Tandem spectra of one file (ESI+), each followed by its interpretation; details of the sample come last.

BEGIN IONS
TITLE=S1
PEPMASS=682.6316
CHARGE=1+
93.069 3
95.085 9 C7H11+
97.101 5 C7H13+
107.085 4 C8H11+
109.101 6 C8H13+
119.085 7 C9H11+
121.101 7 C9H13+
123.117 4 C9H15+
133.101 7 C10H13+
135.116 4 C10H15+
147.117 4 C11H15+
161.132 4
245.226 15 C18H29+
250.252 9 C17H32N+
262.252 82 C18H32N+
263.237 21 C18H31O+
268.263 5 C17H34NO+
280.263 91 C18H34NO+
281.266 5
298.273 51 C18H36NO2+
316.284 8 C18H38NO3+
366.372 3
384.382 12 C24H50NO2+
628.599 7 C42H78NO2+ (loss of 3 H2O)
646.612 39 C42H80NO3+ (loss of 2 H2O)
663.609 7
664.621 100 C42H82NO4+ (loss of H2O)
682.624 18
END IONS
C42H84NO5+; most likely C42H83NO5 as [M+H]+. No structure assigned. Likely class: Sphingolipids. RT = 23.6 min

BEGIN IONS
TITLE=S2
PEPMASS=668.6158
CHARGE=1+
95.085 5 C7H11+
97.101 3
105.069 2
107.085 2
109.101 3
119.085 5 C9H11+
121.101 4 C9H13+
123.116 3
133.101 5 C10H13+
135.116 3
147.116 3
161.132 2
233.225 3
245.226 13 C18H29+
250.252 5 C17H32N+
262.252 74 C18H32N+
263.236 18 C18H31O+
268.263 3
280.262 79 C18H34NO+
298.273 46 C18H36NO2+
316.283 8 C18H38NO3+
352.357 3
370.367 14 C23H48NO2+
412.377 3
614.585 7 C41H76NO2+ (loss of 3 H2O)
632.595 41 C41H78NO3+ (loss of 2 H2O)
650.606 100 C41H80NO4+ (loss of H2O)
668.616 2 precursor
END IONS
C41H82NO5+; most likely C41H81NO5 as [M+H]+. No structure assigned. RT = 24.0 min

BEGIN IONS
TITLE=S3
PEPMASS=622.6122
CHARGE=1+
95.085 3 C7H11+
97.101 2
109.101 2 C8H13+
111.117 1
121.101 1
123.117 1
135.117 1
252.268 4 C17H34N+
264.268 33 C18H34N+
265.253 16 C18H33O+
266.256 3
270.279 1
282.279 36 C18H36NO+
283.282 6
284.294 1
296.331 1
300.289 56 C18H38NO2+
301.293 10
323.330 2
340.357 16 C22H46NO+
341.360 3
352.358 1
364.356 1
366.373 1
586.590 2
604.601 16 C40H78NO2+ (loss of H2O)
605.604 9
622.608 100 precursor
END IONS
Lipid: Cer 18:1;O2/22:0 (C40H79NO3, [M+H]+). RT = 24.2 min

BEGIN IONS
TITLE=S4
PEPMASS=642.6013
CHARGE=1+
95.085 2
97.101 2
109.101 2
121.101 2
135.116 2
238.252 4
250.252 13 C17H32N+
251.236 6 C17H31O+
252.268 9 C17H34N+
254.248 4
262.252 6 C18H32N+
264.268 36 C18H34N+
265.252 14 C18H33O+
268.263 32 C17H34NO+
270.278 3
280.263 2
282.278 86 C18H36NO+
286.273 14 C17H36NO2+
300.289 38 C18H38NO2+
318.299 5 C18H40NO3+
324.325 2
342.336 7 C21H44NO2+
356.351 2
384.344 2
576.573 2
588.570 7 C39H74NO2+ (loss of 3 H2O)
606.581 40 C39H76NO3+ (loss of 2 H2O)
624.591 100 C39H78NO4+ (loss of H2O)
END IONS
Lipid Cer 39:0;O4 (C39H79NO5, [M+H]+); chains and positions are not fixed. RT = 23.5 min

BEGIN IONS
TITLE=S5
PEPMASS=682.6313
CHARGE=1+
93.069 2
95.085 5 C7H11+
97.100 2
105.069 2
107.085 2
109.101 3
119.085 5 C9H11+
121.101 4
123.116 2
133.101 5 C10H13+
135.116 3
147.116 3
233.226 2
245.226 13 C18H29+
250.252 5 C17H32N+
262.252 74 C18H32N+
263.236 17 C18H31O+
268.263 3
280.262 82 C18H34NO+
298.273 45 C18H36NO2+
316.283 7 C18H38NO3+
366.372 3
384.383 13 C24H50NO2+
426.393 3
628.601 7 C42H78NO2+ (loss of 3 H2O)
646.611 41 C42H80NO3+ (loss of 2 H2O)
664.622 100 C42H82NO4+ (loss of H2O)
682.634 2 precursor
END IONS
C42H84NO5+; most likely C42H83NO5 as [M+H]+. No structure assigned. RT = 24.5 min

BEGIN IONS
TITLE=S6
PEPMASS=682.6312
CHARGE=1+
95.085 6 C7H11+
97.101 4 C7H13+
109.101 4 C8H13+
111.116 3
121.101 3 C9H13+
123.116 3
135.116 3
252.268 19 C17H34N+
264.268 59 C18H34N+
265.252 31 C18H33O+
270.278 2
282.278 83 C18H36NO+
283.281 2
300.288 34 C18H38NO2+
322.273 2
340.283 6 C20H38NO3+
358.295 4 C20H40NO4+
364.356 4 C24H46NO+
365.340 3 C24H45O2+
382.366 3
400.377 2
424.377 4 C26H50NO3+
628.603 4 C42H78NO2+ (loss of 3 H2O)
634.612 3
646.611 24 C42H80NO3+ (loss of 2 H2O)
664.622 39 C42H82NO4+ (loss of H2O)
665.626 4
682.631 100 precursor
END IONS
Composition C42H84NO5+; not identified further. RT = 24.0 min

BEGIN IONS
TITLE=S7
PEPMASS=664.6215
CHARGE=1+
95.085 2 C7H11+
97.100 1 C7H13+
107.085 1
109.101 1 C8H13+
111.116 1
119.085 2 C9H11+
121.101 2 C9H13+
123.116 1 C9H15+
133.101 2 C10H13+
135.117 1 C10H15+
147.117 1 C11H15+
161.132 1
233.225 1
245.226 5 C18H29+
250.252 2 C17H32N+
262.252 22 C18H32N+
263.236 8 C18H31O+
268.263 1
280.262 26 C18H34NO+
281.247 1
298.273 21 C18H36NO2+
366.371 1 C24H48NO+
384.383 5 C24H50NO2+
426.393 1 C26H52NO3+
468.403 1 C28H54NO4+ (loss of C14H28)
628.602 2 C42H78NO2+ (loss of 2 H2O)
646.611 18 C42H80NO3+ (loss of H2O)
664.621 100 precursor
END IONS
Composition C42H82NO4+; not identified further. Likely class: Fatty Acyls. RT = 24.4 min

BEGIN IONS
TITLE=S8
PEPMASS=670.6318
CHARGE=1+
95.085 1
97.101 1
109.101 1
121.101 1
135.116 2
149.132 1
247.242 2
250.253 3
251.236 1
252.268 10 C17H34N+
264.268 42 C18H34N+
265.252 18 C18H33O+
268.263 6 C17H34NO+
270.278 3
282.278 100 C18H36NO+
286.273 3
296.293 1
300.289 43 C18H38NO2+
318.299 6 C18H40NO3+
352.356 2
370.367 7 C23H48NO2+
412.378 2
442.389 1
604.603 2
616.601 6 C41H78NO2+ (loss of 3 H2O)
634.612 37 C41H80NO3+ (loss of 2 H2O)
652.622 87 C41H82NO4+ (loss of H2O)
END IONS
C41H84NO5+; most likely C41H83NO5 as [M+H]+. No structure assigned. RT = 24.4 min

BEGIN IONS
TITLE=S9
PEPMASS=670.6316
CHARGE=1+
95.085 2
97.100 2
109.101 2
111.116 1
121.101 2
135.116 2
247.241 1
250.252 2
251.236 1
252.268 11 C17H34N+
264.268 43 C18H34N+
265.252 19 C18H33O+
268.262 6 C17H34NO+
270.278 4 C17H36NO+
282.278 100 C18H36NO+
286.273 3
300.289 45 C18H38NO2+
318.299 6 C18H40NO3+
352.356 2
370.367 6 C23H48NO2+
412.377 1
439.376 2
604.604 1
616.601 5 C41H78NO2+ (loss of 3 H2O)
634.612 31 C41H80NO3+ (loss of 2 H2O)
652.622 59 C41H82NO4+ (loss of H2O)
END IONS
C41H84NO5+; most likely C41H83NO5 as [M+H]+. No structure assigned. RT = 24.6 min

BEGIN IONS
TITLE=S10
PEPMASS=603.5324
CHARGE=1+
93.069 6 C7H9+
95.085 37 C7H11+
97.101 20 C7H13+
107.085 8 C8H11+
109.101 28 C8H13+
111.080 3 C7H11O+
111.116 12 C8H15+
121.101 25 C9H13+
123.116 13 C9H15+
125.096 2 C8H13O+
125.132 2 C9H17+
135.116 27 C10H15+
137.132 6 C10H17+
139.111 3 C9H15O+
149.132 14 C11H17+
151.148 6 C11H19+
153.127 3 C10H17O+
163.148 7 C12H19+
165.163 5 C12H21+
177.163 3 C13H21+
191.179 2 C14H23+
247.241 13 C18H31+
263.236 4 C18H31O+
264.267 3
265.252 28 C18H33O+
339.289 2 C21H39O3+
529.498 2 C36H65O2+ (loss of C3H6O2)
603.532 100 precursor
END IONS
C39H71O4+; most likely C39H72O5 as [M+H-H2O]+. No structure assigned. RT = 23.7 min

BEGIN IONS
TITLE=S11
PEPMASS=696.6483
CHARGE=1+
95.085 8 C7H11+
97.100 4
107.085 3
109.101 4 C8H13+
119.085 3
121.101 4
123.116 3
133.100 3
135.116 3
233.225 2
245.225 10 C18H29+
250.252 4 C17H32N+
262.252 45 C18H32N+
263.238 12
268.263 3
278.247 4
280.262 42 C18H34NO+
281.266 6
296.257 3
298.273 25 C18H36NO2+
299.277 3
316.283 4 C18H38NO3+
398.398 6 C25H52NO2+
642.619 4
660.625 30 C43H82NO3+ (loss of 2 H2O)
677.620 5
678.637 100 C43H84NO4+ (loss of H2O)
696.653 39 precursor
END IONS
C43H86NO5+; most likely C43H85NO5 as [M+H]+. No structure assigned. RT = 24.1 min

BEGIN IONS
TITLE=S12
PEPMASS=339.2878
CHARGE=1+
93.069 5 C7H9+
95.085 17 C7H11+
97.064 3 C6H9O+
97.101 13 C7H13+
99.080 1 C6H11O+
107.085 5 C8H11+
109.101 13 C8H13+
111.080 3 C7H11O+
111.116 6 C8H15+
121.101 15 C9H13+
123.116 5 C9H15+
125.096 3 C8H13O+
125.132 1 C9H17+
135.116 15 C10H15+
137.132 2 C10H17+
139.111 3 C9H15O+
149.132 9 C11H17+ (loss of C10H22O3)
151.148 2 C11H19+ (loss of C10H20O3)
153.127 2 C10H17O+ (loss of C11H22O2)
163.148 4 C12H19+ (loss of C9H20O3)
165.163 2 C12H21+ (loss of C9H18O3)
167.143 1 C11H19O+ (loss of C10H20O2)
177.163 2 C13H21+ (loss of C8H18O3)
191.179 2 C14H23+ (loss of C7H16O3)
205.194 1 C15H25+ (loss of C6H14O3)
247.241 6 C18H31+ (loss of C3H8O3)
265.252 7 C18H33O+ (loss of C3H6O2)
339.288 100 precursor
END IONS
Composition C21H39O3+; not identified further. Possibly formed in the source. RT = 23.7 min

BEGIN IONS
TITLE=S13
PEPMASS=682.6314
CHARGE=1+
95.085 8 C7H11+
97.101 5 C7H13+
109.101 7 C8H13+
111.116 4
121.101 5 C9H13+
123.116 4 C9H15+
135.116 4 C10H15+
252.268 22 C17H34N+
262.252 6 C18H32N+
264.268 62 C18H34N+
265.252 36 C18H33O+
266.256 5
280.263 9 C18H34NO+
282.278 100 C18H36NO+
283.282 15
298.273 5 C18H36NO2+
300.289 43 C18H38NO2+
301.292 7
340.284 8 C20H38NO3+
358.295 4
364.357 6 C24H46NO+
424.378 5 C26H50NO3+
628.601 4 C42H78NO2+ (loss of 3 H2O)
646.612 31 C42H80NO3+ (loss of 2 H2O)
647.616 14
664.622 57 C42H82NO4+ (loss of H2O)
665.625 25
682.633 86 precursor
END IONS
Composition C42H84NO5+; not identified further. Likely class: Sphingolipids. RT = 24.2 min

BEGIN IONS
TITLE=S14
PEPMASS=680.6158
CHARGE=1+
95.085 4 C7H11+
97.100 2
109.101 3
119.085 2
121.101 2
123.116 3
133.101 2
135.116 2
147.116 2
155.142 2
245.225 6 C18H29+
250.252 2
262.252 34 C18H32N+
263.236 8 C18H31O+
268.262 2
280.262 34 C18H34NO+
282.278 2
294.242 2
298.273 20 C18H36NO2+
312.252 3
316.283 4
330.263 5 C18H36NO4+
368.387 2
424.377 3
626.585 3
644.595 20 C42H78NO3+ (loss of 2 H2O)
662.605 100 C42H80NO4+ (loss of H2O)
680.616 8 precursor
END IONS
C42H82NO5+; most likely C42H81NO5 as [M+H]+. No structure assigned. Likely class: Sphingolipids. RT = 23.4 min

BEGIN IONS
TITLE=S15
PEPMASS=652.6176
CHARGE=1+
95.085 2
97.100 1
109.101 2
119.085 1
123.116 1
245.226 3
250.252 1
262.252 23 C18H32N+
263.236 5 C18H31O+
264.268 1
268.263 1
280.262 27 C18H34NO+
282.278 2
298.273 30 C18H36NO2+
300.288 1
316.283 17 C18H38NO3+
354.372 10 C23H48NO+
598.592 1
616.600 15 C41H78NO2+ (loss of 2 H2O)
634.611 100 C41H80NO3+ (loss of H2O)
END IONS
C41H82NO4+; most likely C41H81NO4 as [M+H]+. No structure assigned. RT = 24.3 min

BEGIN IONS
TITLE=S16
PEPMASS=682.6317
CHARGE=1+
93.069 3
95.085 8 C7H11+
97.101 3
107.085 4
109.101 6 C8H13+
119.085 6 C9H11+
121.101 5 C9H13+
123.116 3
133.101 7 C10H13+
135.116 4 C10H15+
147.116 3
245.226 14 C18H29+
250.252 8 C17H32N+
262.252 82 C18H32N+
263.236 19 C18H31O+
268.263 4
278.248 4
280.262 85 C18H34NO+
296.258 4
298.273 46 C18H36NO2+
316.283 7 C18H38NO3+
366.371 3
382.386 3
384.382 11 C24H50NO2+
628.600 7 C42H78NO2+ (loss of 3 H2O)
646.611 43 C42H80NO3+ (loss of 2 H2O)
664.621 100 C42H82NO4+ (loss of H2O)
682.628 9 precursor
END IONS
C42H84NO5+; most likely C42H83NO5 as [M+H]+. No structure assigned. RT = 23.7 min

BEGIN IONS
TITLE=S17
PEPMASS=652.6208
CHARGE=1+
95.085 2
97.101 2
107.085 1
109.101 2
111.116 2
121.101 3
135.117 2
247.241 1
250.252 3 C17H32N+
251.236 2
252.268 13 C17H34N+
264.268 54 C18H34N+
265.252 26 C18H33O+
268.263 5 C17H34NO+
270.278 4 C17H36NO+
280.263 2
282.278 83 C18H36NO+
286.273 4 C17H36NO2+
300.289 52 C18H38NO2+
352.357 2
370.367 7 C23H48NO2+
412.376 2
422.399 2
604.602 1
616.600 6 C41H78NO2+ (loss of 2 H2O)
634.612 33 C41H80NO3+ (loss of H2O)
635.621 1
652.622 100 precursor
END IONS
Composition C41H82NO4+; not identified further. RT = 24.5 min

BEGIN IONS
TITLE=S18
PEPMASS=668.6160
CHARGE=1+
95.085 8 C7H11+
97.101 4 C7H13+
109.101 5 C8H13+
119.085 5 C9H11+
121.101 6 C9H13+
123.116 4 C9H15+
133.101 8 C10H13+
135.117 5 C10H15+
147.116 4
245.226 15 C18H29+
250.252 9 C17H32N+
262.252 85 C18H32N+
263.236 23 C18H31O+
264.267 4
268.262 5 C17H34NO+
280.262 95 C18H34NO+
282.278 6 C18H36NO+
283.264 3
298.273 55 C18H36NO2+
300.289 3
311.293 3
316.283 9 C18H38NO3+
352.357 4
370.366 13 C23H48NO2+
614.584 7 C41H76NO2+ (loss of 3 H2O)
632.595 39 C41H78NO3+ (loss of 2 H2O)
650.606 100 C41H80NO4+ (loss of H2O)
668.619 9 precursor
END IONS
C41H82NO5+; most likely C41H81NO5 as [M+H]+. No structure assigned. RT = 23.8 min

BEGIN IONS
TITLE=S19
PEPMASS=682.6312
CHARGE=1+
95.085 5 C7H11+
97.100 3
107.085 3
109.101 4
119.085 4 C9H11+
121.101 4
123.116 3
133.101 5 C10H13+
135.116 4
147.116 2
233.225 3
245.225 13 C18H29+
250.252 5 C17H32N+
262.252 67 C18H32N+
263.236 17 C18H31O+
264.267 3
268.263 3
280.262 75 C18H34NO+
282.278 7 C18H36NO+
298.273 44 C18H36NO2+
300.288 4
316.283 7 C18H38NO3+
366.372 3
384.382 12 C24H50NO2+
628.601 7 C42H78NO2+ (loss of 3 H2O)
646.612 39 C42H80NO3+ (loss of 2 H2O)
664.620 100 C42H82NO4+ (loss of H2O)
682.629 3 precursor
END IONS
C42H84NO5+; most likely C42H83NO5 as [M+H]+. No structure assigned. Likely class: Sphingolipids. RT = 24.7 min

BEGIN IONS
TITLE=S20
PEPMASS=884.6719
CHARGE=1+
91.054 49 C7H7+
93.069 58 C7H9+
95.085 52 C7H11+
105.069 66 C8H9+
107.085 46 C8H11+
109.101 26 C8H13+
117.070 25 C9H9+
119.085 73 C9H11+
121.101 38 C9H13+
131.085 45 C10H11+
133.101 62 C10H13+
135.116 37 C10H15+
143.085 25 C11H11+
145.101 47 C11H13+
147.116 57 C11H15+
157.101 27 C12H13+
159.116 41 C12H15+
161.132 36 C12H17+
171.116 37 C13H15+
173.132 32 C13H17+
183.116 18 C14H15+
185.132 29 C14H17+
199.147 20 C15H19+
241.194 18 C18H25+
259.205 55 C18H27O+
591.439 100 C39H59O4+
867.647 43 C57H87O6+ (loss of NH3)
884.673 58 precursor
END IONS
triacylglycerol; TG 54:12; C57H86O6; [M+NH4]+. Only the total of carbons and double bonds is known. RT = 23.4 min

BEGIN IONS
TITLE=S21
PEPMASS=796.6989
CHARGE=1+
144.101 1
236.149 5 C10H22NO5+
312.325 1
498.414 11 C29H56NO5+
516.424 50 C29H58NO6+
760.751 1
778.764 1
796.700 100 precursor
END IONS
DGTS 38:0, C48H93NO7, [M+H]+; DGTS or DGTA betaine lipid by its class-specific fragments. RT = 24.4 min

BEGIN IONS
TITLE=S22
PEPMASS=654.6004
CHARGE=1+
93.069 2
95.085 5 C7H11+
97.100 2
107.085 3
109.101 5 C8H13+
119.085 3
121.101 4 C9H13+
123.116 2
133.101 5 C10H13+
135.117 3
147.116 3
149.132 2
219.210 2
233.226 2
245.226 13 C18H29+
250.252 6 C17H32N+
262.252 71 C18H32N+
263.236 16 C18H31O+
268.263 3
280.262 76 C18H34NO+
298.273 42 C18H36NO2+
316.283 7 C18H38NO3+
338.340 3
356.351 13 C22H46NO2+
398.362 3
600.570 6 C40H74NO2+ (loss of 3 H2O)
618.580 37 C40H76NO3+ (loss of 2 H2O)
636.590 100 C40H78NO4+ (loss of H2O)
END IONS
C40H80NO5+; most likely C40H79NO5 as [M+H]+. No structure assigned. RT = 23.6 min

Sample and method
Source given for the study: soil microbial community
Mass spectrometer: LTQ Orbitrap Velos Pro
Preparation in this study: Soil extracted with MPLEx (chloroform/methanol/water); lipid layer analysed by reversed-phase LC-MS/MS (CSH C18, 34 min gradient) on an LTQ Orbitrap Velos Pro, positive mode, HCD and CID.
Material: arid grassland soil
Method: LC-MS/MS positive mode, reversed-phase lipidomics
Time: 20 min after wet-up
Treatment: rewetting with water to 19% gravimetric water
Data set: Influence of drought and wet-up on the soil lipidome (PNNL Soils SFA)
